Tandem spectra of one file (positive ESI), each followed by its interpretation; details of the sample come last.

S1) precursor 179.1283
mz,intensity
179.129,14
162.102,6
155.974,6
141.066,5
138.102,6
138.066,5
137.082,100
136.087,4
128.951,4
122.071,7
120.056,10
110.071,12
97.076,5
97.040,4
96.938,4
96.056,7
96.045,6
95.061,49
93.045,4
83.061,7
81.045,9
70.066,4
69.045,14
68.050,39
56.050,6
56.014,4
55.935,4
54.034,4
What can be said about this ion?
Composition C9H15N4+; not identified further. Estimated probability 0.98. Retention time: 1316 s.

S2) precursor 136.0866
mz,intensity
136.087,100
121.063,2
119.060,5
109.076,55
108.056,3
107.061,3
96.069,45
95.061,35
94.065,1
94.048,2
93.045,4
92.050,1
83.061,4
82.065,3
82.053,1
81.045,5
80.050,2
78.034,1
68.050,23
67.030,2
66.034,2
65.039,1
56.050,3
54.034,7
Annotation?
Composition C7H10N3+; not identified further. Estimated probability 1.00. Retention time: 1317 s.

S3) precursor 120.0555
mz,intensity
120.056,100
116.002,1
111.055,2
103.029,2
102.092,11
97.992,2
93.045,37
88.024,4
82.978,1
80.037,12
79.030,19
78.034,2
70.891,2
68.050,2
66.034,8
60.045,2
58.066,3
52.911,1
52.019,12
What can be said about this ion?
Composition C6H6N3+; not identified further. Estimated probability 1.00. Retention time: 1317 s.

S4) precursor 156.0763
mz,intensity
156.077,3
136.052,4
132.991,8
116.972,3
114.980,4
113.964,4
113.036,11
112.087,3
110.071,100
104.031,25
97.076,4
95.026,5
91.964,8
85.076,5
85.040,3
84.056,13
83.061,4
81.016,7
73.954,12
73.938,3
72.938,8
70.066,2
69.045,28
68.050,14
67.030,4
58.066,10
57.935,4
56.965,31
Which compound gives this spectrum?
C6H10N3O2+; most likely C6H9N3O2 as [M+H]+. No structure assigned. Estimated probability 0.90. Retention time: 1317 s.
Possible structures for C6H9N3O2 [M+H]+ (probability): histidine, NC(Cc1c[nH]cn1)C(=O)O (0.22); 2-(2-amino-1-methylimidazol-4-yl)acetic acid, Cn1cc(CC(=O)O)nc1N (0.04); Cc1ncc(N)n1CC(=O)O (in silico) (0.03); something else (0.71)

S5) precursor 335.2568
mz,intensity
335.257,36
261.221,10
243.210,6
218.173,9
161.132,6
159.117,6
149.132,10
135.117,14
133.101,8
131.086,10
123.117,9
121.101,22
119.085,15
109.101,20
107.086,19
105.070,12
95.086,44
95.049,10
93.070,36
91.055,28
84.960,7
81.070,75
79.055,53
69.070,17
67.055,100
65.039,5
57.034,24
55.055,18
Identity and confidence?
Composition C21H35O3+; not identified further. Estimated probability 1.00. Retention time: 1324 s.

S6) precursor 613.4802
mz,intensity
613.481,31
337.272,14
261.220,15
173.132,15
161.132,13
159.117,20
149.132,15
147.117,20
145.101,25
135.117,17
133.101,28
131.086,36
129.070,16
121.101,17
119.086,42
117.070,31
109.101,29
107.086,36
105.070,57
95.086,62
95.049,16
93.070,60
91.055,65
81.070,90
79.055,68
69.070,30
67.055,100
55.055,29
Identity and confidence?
C39H65O5+; most likely C39H64O5 as [M+H]+. No structure assigned. Estimated probability 0.98. Retention time: 1327 s.

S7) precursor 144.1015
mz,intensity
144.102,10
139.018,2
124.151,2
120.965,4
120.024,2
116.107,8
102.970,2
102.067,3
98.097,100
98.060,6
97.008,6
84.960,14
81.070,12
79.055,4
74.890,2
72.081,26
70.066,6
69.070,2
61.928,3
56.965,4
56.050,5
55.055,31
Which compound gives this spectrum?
Composition C7H14NO2+; not identified further. Estimated probability 1.00. Retention time: 1330 s.

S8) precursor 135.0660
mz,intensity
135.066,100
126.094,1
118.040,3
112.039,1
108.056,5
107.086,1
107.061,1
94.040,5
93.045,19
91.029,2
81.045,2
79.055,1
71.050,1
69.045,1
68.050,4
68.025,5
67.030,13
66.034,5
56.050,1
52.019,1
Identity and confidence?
C6H7N4+; most likely C6H6N4 as [M+H]+. No structure assigned. Estimated probability 0.99. Retention time: 1330 s.
Possible structures for C6H6N4 [M+H]+ (probability): (4-methylpyrimidin-2-yl)cyanamide, Cc1ccnc(NC#N)n1 (0.13); 2,5-dimethylimidazo[4,5-d]imidazole, CC1=NC2=NC(C)=NC2=N1 (0.04); something else (0.83)

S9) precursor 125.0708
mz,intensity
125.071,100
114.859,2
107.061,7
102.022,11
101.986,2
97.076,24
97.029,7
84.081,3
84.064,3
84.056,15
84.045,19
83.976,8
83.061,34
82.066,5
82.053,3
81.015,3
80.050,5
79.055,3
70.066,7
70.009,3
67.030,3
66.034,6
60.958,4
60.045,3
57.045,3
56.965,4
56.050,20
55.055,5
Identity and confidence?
Composition C6H9N2O+; not identified further. Estimated probability 0.94. Retention time: 1332 s.

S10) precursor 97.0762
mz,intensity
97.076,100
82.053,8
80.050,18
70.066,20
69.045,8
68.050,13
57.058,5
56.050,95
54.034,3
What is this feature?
Composition C5H9N2+; not identified further. Estimated probability 1.00. Retention time: 1333 s.

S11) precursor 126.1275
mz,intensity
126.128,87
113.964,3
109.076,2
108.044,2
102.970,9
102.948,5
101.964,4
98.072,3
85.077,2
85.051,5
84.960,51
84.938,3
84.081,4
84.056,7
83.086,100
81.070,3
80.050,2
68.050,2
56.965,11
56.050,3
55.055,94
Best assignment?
Composition C8H16N+; not identified further. Estimated probability 0.99. Retention time: 1340 s.

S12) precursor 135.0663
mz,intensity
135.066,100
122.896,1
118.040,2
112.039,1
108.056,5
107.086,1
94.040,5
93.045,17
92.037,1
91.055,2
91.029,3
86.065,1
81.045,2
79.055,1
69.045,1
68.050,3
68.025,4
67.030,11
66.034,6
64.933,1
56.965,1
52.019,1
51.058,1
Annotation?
C6H7N4+; most likely C6H6N4 as [M+H]+. No structure assigned. Estimated probability 0.99. Retention time: 1345 s.
Possible structures for C6H6N4 [M+H]+ (probability): (4-methylpyrimidin-2-yl)cyanamide, Cc1ccnc(NC#N)n1 (0.13); 2,5-dimethylimidazo[4,5-d]imidazole, CC1=NC2=NC(C)=NC2=N1 (0.04); something else (0.83)

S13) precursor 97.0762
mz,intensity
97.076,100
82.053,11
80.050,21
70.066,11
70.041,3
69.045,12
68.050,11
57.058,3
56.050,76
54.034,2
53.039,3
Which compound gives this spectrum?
Composition C5H9N2+; not identified further. Estimated probability 1.00. Retention time: 1347 s.

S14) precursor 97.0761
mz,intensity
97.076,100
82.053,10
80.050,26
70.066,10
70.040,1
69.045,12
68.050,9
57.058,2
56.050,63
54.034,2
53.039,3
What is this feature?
Composition C5H9N2+; not identified further. Estimated probability 1.00. Retention time: 1361 s.

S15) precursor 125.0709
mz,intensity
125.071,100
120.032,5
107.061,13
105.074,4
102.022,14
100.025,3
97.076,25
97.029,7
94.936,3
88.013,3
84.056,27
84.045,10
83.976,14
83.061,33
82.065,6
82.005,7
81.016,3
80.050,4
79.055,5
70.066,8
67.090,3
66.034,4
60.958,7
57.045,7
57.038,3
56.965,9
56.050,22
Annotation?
Composition C6H9N2O+; not identified further. Estimated probability 0.94. Retention time: 1363 s.

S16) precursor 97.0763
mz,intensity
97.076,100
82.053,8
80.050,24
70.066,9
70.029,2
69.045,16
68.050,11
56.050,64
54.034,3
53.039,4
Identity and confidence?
Composition C5H9N2+; not identified further. Estimated probability 1.00. Retention time: 1373 s.

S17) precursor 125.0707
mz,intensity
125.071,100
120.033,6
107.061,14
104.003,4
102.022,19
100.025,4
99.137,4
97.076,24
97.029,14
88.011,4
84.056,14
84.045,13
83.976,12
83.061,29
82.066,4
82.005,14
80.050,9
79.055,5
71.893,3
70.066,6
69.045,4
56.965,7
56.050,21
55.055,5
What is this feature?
Composition C6H9N2O+; not identified further. Estimated probability 0.94. Retention time: 1380 s.

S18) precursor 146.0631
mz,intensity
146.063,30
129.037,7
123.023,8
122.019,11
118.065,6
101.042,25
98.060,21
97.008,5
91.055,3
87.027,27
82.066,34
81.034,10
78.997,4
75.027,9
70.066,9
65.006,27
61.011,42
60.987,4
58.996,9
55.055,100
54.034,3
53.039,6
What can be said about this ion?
Composition C6H12NOS+; not identified further. Likely class: Sulfoxides. Estimated probability 1.00. Retention time: 1382 s.

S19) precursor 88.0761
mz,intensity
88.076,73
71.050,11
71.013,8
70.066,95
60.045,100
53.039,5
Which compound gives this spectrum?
C4H10NO+; most likely C4H9NO as [M+H]+. No structure assigned. Estimated probability 0.91. Retention time: 1382 s.
Possible structures for C4H9NO [M+H]+ (probability): N-ethylacetamide, CCNC(C)=O (0.26); 3-methylazetidin-2-ol, CC1CNC1O (0.06); 1-methylazetidin-2-ol, CN1CCC1O (0.06); 2-methylazetidin-2-ol, CC1(O)CCN1 (0.04); something else (0.58)

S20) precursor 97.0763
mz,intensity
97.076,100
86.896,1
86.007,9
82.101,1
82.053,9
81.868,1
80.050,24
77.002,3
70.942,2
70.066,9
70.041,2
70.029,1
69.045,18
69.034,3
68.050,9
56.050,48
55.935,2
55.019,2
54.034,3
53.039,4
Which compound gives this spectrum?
Composition C5H9N2+; not identified further. Estimated probability 1.00. Retention time: 1396 s.

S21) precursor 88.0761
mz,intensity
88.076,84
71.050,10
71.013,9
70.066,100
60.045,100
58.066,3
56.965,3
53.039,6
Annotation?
C4H10NO+; most likely C4H9NO as [M+H]+. No structure assigned. Estimated probability 0.91. Retention time: 1398 s.
Possible structures for C4H9NO [M+H]+ (probability): N-ethylacetamide, CCNC(C)=O (0.26); 3-methylazetidin-2-ol, CC1CNC1O (0.06); 1-methylazetidin-2-ol, CN1CCC1O (0.06); 2-methylazetidin-2-ol, CC1(O)CCN1 (0.04); something else (0.58)

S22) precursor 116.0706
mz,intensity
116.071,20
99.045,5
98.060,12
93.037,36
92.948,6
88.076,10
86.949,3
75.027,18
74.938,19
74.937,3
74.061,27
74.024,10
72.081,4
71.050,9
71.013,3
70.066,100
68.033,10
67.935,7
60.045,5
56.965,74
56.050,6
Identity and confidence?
C5H10NO2+; most likely C5H9NO2 as [M+H]+. No structure assigned. Estimated probability 0.95. Retention time: 1406 s.
Possible structures for C5H9NO2 [M+H]+ (probability): Allylglycine, C=CCC(N)C(=O)O (0.08); Proline, O=C(O)C1CCCN1 (0.08); 3-amino-5-methyloxolan-2-one, CC1CC(N)C(=O)O1 (0.04); something else (0.80)

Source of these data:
Organism: Arabidopsis thaliana
MS platform: Q Exactive
Study design: Arabidopsis thaliana wild type (Col) and a sulfotransferase 2a (st2a) mutant were wounded and leaves sampled 0 to 6 hours afterwards. Plants were grown under ambient light or far-red enriched light, to study how genotype and light affect the wound response metabolome.
This injection: time: 1 h after wounding; extract: methanol-water (1:1); setting: far-red enriched light; treatment: wounding; method: C18 reverse phase, positive ESI, Q Exactive; material: leaves; genotype: wild type (Col)
Data set: Athaliana WT mutant 0-6h positive mode
MassIVE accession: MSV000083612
